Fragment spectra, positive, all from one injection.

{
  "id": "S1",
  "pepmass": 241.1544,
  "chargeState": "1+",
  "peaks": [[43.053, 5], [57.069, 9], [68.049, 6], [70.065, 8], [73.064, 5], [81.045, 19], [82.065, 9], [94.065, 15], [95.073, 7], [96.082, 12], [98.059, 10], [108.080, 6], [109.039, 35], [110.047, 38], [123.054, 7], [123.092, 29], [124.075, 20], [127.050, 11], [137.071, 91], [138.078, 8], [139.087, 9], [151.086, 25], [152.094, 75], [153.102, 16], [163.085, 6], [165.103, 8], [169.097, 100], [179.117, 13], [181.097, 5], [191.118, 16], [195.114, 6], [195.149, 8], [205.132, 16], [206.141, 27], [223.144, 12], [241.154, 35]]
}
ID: C12H21N2O3+; most likely C12H20N2O3 as [M+H]+. No structure assigned. Likely class: Diazines. tR 6.3 min.
Ranked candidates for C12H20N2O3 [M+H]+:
Neohydroxyaspergillic Acid, CC(C)Cc1ncc(C(O)C(C)C)n(O)c1=O: 0.19
CCC(C)(O)c1cnc(CC(C)C)c(=O)n1O: 0.16
something else: 0.65

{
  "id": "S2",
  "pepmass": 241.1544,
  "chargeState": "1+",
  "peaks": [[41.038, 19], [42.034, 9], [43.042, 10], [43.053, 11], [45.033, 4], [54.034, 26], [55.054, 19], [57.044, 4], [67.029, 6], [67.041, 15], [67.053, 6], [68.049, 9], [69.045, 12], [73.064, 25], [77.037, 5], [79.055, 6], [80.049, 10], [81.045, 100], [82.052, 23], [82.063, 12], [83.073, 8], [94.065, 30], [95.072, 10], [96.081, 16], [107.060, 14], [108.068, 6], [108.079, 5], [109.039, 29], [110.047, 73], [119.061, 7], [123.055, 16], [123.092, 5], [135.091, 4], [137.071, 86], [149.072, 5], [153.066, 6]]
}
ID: Main product ions: 137.071 C7H9N2O+, 109.039 C5H5N2O+, 94.065 C6H8N+, 81.045 C4H5N2+. C12H21N2O3+; most likely C12H20N2O3 as [M+H]+. No structure assigned. tR 6.3 min.
Ranked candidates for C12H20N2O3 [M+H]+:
CCC(C)(O)c1cnc(CC(C)C)c(=O)n1O: 0.23
Neohydroxyaspergillic Acid, CC(C)Cc1ncc(C(O)C(C)C)n(O)c1=O: 0.19
something else: 0.58

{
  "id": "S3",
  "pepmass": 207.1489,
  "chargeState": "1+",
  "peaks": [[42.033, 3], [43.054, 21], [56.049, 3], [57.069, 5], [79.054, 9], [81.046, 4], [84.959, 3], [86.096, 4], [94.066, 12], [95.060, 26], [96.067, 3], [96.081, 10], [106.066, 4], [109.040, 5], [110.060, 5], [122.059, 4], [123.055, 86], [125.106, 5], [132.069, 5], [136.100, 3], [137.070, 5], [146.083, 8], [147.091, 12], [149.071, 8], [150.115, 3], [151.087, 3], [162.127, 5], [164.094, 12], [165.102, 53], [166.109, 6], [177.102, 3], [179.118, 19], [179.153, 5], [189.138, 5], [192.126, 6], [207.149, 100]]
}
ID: Fragment formulas: 165.102 C9H13N2O+, 123.055 C6H7N2O+. The ion is C12H19N2O+. Likely class: Diazines. tR 6.3 min.

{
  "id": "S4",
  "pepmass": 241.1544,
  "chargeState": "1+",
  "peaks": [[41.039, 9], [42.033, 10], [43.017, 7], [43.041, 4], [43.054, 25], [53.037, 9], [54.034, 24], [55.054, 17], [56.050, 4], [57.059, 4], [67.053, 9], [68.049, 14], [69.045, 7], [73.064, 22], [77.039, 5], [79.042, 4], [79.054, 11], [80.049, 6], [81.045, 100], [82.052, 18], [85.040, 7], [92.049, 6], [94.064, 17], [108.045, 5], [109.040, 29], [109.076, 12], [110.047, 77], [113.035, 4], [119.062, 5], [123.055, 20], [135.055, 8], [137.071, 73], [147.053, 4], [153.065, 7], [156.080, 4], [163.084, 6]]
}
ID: Peaks explained: 137.071 C7H9N2O+, 81.045 C4H5N2+. C12H21N2O3+; most likely C12H20N2O3 as [M+H]+. No structure assigned. Likely class: Diazines. tR 6.3 min.
Ranked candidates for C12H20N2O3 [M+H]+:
CCC(C)(O)c1cnc(CC(C)C)c(=O)n1O: 0.23
Neohydroxyaspergillic Acid, CC(C)Cc1ncc(C(O)C(C)C)n(O)c1=O: 0.19
something else: 0.58

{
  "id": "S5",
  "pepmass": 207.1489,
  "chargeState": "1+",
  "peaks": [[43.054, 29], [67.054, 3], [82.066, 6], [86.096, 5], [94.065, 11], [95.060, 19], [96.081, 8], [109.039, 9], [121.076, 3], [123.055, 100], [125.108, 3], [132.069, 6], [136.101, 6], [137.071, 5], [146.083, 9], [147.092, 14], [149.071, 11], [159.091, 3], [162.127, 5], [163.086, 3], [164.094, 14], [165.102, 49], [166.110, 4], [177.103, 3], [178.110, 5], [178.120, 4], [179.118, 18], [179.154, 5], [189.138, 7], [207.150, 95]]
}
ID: Peaks explained: 165.102 C9H13N2O+, 123.055 C6H7N2O+. The ion is C12H19N2O+. Likely class: Diazines. tR 6.4 min.

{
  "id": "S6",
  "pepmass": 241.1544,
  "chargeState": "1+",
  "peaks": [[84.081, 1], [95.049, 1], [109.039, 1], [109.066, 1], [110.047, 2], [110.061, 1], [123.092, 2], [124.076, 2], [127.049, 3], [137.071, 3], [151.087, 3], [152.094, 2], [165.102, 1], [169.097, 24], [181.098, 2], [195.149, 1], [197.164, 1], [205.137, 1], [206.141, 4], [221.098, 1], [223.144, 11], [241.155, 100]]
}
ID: Peaks explained: 223.144 C12H19N2O2+, 169.097 C8H13N2O2+, 151.087 C8H11N2O+, 137.071 C7H9N2O+, 124.076 C7H10NO+, 123.092 C7H11N2+. C12H21N2O3+; most likely C12H20N2O3 as [M+H]+. No structure assigned. Likely class: Diazines. tR 6.4 min.
Ranked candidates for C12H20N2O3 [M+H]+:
CC(C)Cc1ncc(C(O)C(C)C)[n+]([O-])c1O: 0.29
CCC(C)(O)c1cnc(CC(C)C)c(=O)n1O: 0.14
something else: 0.57

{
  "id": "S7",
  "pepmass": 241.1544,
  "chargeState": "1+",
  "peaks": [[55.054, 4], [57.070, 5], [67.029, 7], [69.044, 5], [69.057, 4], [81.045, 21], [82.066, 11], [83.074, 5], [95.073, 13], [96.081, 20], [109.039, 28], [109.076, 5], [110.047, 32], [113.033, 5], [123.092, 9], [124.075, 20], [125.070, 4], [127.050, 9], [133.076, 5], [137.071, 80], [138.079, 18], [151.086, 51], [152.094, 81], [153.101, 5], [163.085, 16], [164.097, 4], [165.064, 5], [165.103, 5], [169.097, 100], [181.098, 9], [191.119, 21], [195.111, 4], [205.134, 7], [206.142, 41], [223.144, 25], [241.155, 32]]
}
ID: Assigned ions: 223.144 C12H19N2O2+, 169.097 C8H13N2O2+, 151.086 C8H11N2O+, 137.071 C7H9N2O+, 109.039 C5H5N2O+, 81.045 C4H5N2+. C12H21N2O3+; most likely C12H20N2O3 as [M+H]+. No structure assigned. Likely class: Diazines. tR 6.4 min.
Ranked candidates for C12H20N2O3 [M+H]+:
Neohydroxyaspergillic Acid, CC(C)Cc1ncc(C(O)C(C)C)n(O)c1=O: 0.19
CCC(C)(O)c1cnc(CC(C)C)c(=O)n1O: 0.16
something else: 0.65

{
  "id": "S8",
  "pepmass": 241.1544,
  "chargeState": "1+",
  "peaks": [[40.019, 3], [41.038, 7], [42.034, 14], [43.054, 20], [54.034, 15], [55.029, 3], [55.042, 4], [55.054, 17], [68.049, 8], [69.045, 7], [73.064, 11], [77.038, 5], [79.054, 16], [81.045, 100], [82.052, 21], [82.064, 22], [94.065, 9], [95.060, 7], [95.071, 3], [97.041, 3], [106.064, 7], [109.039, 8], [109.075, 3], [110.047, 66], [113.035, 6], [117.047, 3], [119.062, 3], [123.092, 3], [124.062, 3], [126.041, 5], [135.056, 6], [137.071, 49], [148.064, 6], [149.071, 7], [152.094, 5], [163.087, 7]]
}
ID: Assigned ions: 137.071 C7H9N2O+, 81.045 C4H5N2+. C12H21N2O3+; most likely C12H20N2O3 as [M+H]+. No structure assigned. Likely class: Diazines. tR 6.4 min.
Ranked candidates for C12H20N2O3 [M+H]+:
CCC(C)(O)c1cnc(CC(C)C)c(=O)n1O: 0.23
Neohydroxyaspergillic Acid, CC(C)Cc1ncc(C(O)C(C)C)n(O)c1=O: 0.19
something else: 0.58

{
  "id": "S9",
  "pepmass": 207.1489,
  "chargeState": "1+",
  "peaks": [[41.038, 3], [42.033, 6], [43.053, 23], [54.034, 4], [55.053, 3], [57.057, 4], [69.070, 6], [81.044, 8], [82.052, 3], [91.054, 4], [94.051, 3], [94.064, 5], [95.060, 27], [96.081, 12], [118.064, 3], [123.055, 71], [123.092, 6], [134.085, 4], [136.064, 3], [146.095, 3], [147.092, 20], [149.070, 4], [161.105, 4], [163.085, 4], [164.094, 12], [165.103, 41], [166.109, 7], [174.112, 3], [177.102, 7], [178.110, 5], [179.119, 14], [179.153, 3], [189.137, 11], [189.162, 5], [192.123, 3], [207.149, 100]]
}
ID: Main product ions: 123.055 C6H7N2O+, 95.060 C5H7N2+, 43.053 C3H7+. C12H19N2O+; most likely C12H18N2O as [M+H]+. No structure assigned. Likely class: Diazines. tR 6.4 min.
Ranked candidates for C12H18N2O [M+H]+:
6-[(E)-but-2-en-2-yl]-3-(2-methylpropyl)-1H-pyrazin-2-one, CC=C(C)c1cnc(CC(C)C)c(=O)[nH]1: 0.12
something else: 0.88

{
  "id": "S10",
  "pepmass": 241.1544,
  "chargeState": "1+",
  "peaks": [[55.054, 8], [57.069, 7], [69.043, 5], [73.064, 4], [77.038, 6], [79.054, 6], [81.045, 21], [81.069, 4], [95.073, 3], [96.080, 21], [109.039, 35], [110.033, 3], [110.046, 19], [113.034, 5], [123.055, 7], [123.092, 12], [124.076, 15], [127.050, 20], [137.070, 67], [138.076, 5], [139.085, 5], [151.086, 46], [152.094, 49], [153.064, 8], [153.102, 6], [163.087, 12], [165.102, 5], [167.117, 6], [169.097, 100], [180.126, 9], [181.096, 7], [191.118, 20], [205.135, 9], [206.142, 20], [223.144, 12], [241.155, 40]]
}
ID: Peaks explained: 169.097 C8H13N2O2+, 151.086 C8H11N2O+, 137.070 C7H9N2O+, 109.039 C5H5N2O+. C12H21N2O3+; most likely C12H20N2O3 as [M+H]+. No structure assigned. Likely class: Diazines. tR 6.4 min.
Ranked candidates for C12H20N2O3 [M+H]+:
Neohydroxyaspergillic Acid, CC(C)Cc1ncc(C(O)C(C)C)n(O)c1=O: 0.19
CCC(C)(O)c1cnc(CC(C)C)c(=O)n1O: 0.16
something else: 0.65

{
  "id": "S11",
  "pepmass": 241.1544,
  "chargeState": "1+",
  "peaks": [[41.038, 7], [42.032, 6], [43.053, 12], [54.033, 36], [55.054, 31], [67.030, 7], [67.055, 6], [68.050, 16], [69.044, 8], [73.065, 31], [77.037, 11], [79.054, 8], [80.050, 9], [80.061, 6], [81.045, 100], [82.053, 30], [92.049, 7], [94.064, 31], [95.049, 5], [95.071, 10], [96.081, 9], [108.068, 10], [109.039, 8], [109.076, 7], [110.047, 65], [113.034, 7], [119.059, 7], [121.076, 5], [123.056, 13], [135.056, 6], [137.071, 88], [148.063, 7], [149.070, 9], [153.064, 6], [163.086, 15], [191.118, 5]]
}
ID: C12H21N2O3+; most likely C12H20N2O3 as [M+H]+. No structure assigned. tR 6.4 min.
Ranked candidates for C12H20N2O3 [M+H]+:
CCC(C)(O)c1cnc(CC(C)C)c(=O)n1O: 0.23
Neohydroxyaspergillic Acid, CC(C)Cc1ncc(C(O)C(C)C)n(O)c1=O: 0.19
something else: 0.58

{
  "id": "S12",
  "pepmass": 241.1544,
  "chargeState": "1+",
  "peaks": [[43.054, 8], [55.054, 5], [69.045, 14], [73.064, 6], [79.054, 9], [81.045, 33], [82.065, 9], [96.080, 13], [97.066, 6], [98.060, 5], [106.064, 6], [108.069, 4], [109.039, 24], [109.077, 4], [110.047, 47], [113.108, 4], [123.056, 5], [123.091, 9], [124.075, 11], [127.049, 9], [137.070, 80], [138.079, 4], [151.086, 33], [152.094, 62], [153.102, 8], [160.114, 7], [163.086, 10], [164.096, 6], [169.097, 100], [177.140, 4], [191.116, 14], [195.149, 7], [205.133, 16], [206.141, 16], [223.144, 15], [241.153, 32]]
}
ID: Assigned ions: 169.097 C8H13N2O2+, 137.070 C7H9N2O+, 81.045 C4H5N2+. C12H21N2O3+; most likely C12H20N2O3 as [M+H]+. No structure assigned. Likely class: Diazines. tR 6.4 min.
Ranked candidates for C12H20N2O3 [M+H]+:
Neohydroxyaspergillic Acid, CC(C)Cc1ncc(C(O)C(C)C)n(O)c1=O: 0.19
CCC(C)(O)c1cnc(CC(C)C)c(=O)n1O: 0.16
something else: 0.65

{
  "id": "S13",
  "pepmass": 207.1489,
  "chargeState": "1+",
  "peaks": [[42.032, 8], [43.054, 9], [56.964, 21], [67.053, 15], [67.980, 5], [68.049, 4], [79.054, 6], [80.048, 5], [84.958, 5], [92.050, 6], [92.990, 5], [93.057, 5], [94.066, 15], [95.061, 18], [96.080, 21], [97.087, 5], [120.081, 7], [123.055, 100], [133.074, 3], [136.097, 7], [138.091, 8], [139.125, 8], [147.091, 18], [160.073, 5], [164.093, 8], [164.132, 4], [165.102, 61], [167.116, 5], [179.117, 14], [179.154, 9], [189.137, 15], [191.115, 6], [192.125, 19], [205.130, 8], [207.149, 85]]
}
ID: Assigned ions: 165.102 C9H13N2O+, 123.055 C6H7N2O+, 96.080 C6H10N+, 95.061 C5H7N2+. The ion is C12H19N2O+. tR 6.4 min.

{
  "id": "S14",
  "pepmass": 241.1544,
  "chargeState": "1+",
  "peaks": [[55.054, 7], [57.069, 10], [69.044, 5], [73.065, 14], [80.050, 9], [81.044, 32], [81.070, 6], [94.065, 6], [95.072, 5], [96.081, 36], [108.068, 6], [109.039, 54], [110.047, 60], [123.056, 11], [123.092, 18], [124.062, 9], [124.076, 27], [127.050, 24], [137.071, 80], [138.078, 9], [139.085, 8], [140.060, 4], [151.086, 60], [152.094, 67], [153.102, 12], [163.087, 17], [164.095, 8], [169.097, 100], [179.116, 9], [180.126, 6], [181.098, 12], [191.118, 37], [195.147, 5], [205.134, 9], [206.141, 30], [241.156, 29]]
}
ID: Fragment formulas: 169.097 C8H13N2O2+, 151.086 C8H11N2O+, 137.071 C7H9N2O+. C12H21N2O3+; most likely C12H20N2O3 as [M+H]+. No structure assigned. tR 6.4 min.
Ranked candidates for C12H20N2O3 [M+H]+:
Neohydroxyaspergillic Acid, CC(C)Cc1ncc(C(O)C(C)C)n(O)c1=O: 0.19
CCC(C)(O)c1cnc(CC(C)C)c(=O)n1O: 0.16
something else: 0.65

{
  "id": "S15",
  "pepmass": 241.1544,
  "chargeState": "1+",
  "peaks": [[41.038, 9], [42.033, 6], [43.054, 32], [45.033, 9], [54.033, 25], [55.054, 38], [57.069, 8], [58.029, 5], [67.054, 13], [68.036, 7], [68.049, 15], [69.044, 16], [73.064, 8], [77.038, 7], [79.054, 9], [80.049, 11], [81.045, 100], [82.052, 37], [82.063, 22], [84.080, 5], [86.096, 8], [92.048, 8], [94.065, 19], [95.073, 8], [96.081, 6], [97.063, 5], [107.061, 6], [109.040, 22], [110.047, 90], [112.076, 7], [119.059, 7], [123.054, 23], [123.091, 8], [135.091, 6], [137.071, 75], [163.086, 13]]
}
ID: Fragment formulas: 137.071 C7H9N2O+, 81.045 C4H5N2+. C12H21N2O3+; most likely C12H20N2O3 as [M+H]+. No structure assigned. Likely class: Diazines. tR 6.4 min.
Ranked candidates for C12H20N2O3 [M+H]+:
CCC(C)(O)c1cnc(CC(C)C)c(=O)n1O: 0.23
Neohydroxyaspergillic Acid, CC(C)Cc1ncc(C(O)C(C)C)n(O)c1=O: 0.19
something else: 0.58

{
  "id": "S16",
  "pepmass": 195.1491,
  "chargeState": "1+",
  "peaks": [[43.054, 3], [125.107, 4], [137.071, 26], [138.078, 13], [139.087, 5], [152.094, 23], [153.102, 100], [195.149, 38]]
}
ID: Fragment formulas: 153.102 C8H13N2O+, 139.087 C7H11N2O+, 137.071 C7H9N2O+. The ion is C11H19N2O+. tR 6.5 min.

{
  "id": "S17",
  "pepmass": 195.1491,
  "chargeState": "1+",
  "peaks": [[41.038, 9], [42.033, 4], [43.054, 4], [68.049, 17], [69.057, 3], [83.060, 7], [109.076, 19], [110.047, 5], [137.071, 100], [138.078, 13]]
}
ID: Assigned ions: 137.071 C7H9N2O+, 109.076 C6H9N2+. The ion is C11H19N2O+. tR 6.5 min.

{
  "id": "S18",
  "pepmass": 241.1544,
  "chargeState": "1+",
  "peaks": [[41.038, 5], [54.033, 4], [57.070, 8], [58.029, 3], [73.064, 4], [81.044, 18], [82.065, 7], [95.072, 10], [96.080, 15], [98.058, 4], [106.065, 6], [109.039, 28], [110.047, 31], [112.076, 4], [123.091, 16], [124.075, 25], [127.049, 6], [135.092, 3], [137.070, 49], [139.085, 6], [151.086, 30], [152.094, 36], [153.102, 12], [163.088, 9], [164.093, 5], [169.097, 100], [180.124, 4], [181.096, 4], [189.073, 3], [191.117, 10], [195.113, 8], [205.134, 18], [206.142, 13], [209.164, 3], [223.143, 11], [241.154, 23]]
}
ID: Peaks explained: 169.097 C8H13N2O2+, 137.070 C7H9N2O+. C12H21N2O3+; most likely C12H20N2O3 as [M+H]+. No structure assigned. Likely class: Diazines. tR 6.5 min.
Ranked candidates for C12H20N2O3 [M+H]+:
Neohydroxyaspergillic Acid, CC(C)Cc1ncc(C(O)C(C)C)n(O)c1=O: 0.19
CCC(C)(O)c1cnc(CC(C)C)c(=O)n1O: 0.16
something else: 0.65

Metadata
Source: Aspergillus section Flavi
Mass spectrometer: Agilent Quadrupole Time-of-Flight LC/MS
Material: agar culture plugs
Extract: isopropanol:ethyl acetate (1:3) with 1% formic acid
Time: 7 days
Medium: Czapek yeast agar (CYA)
Project: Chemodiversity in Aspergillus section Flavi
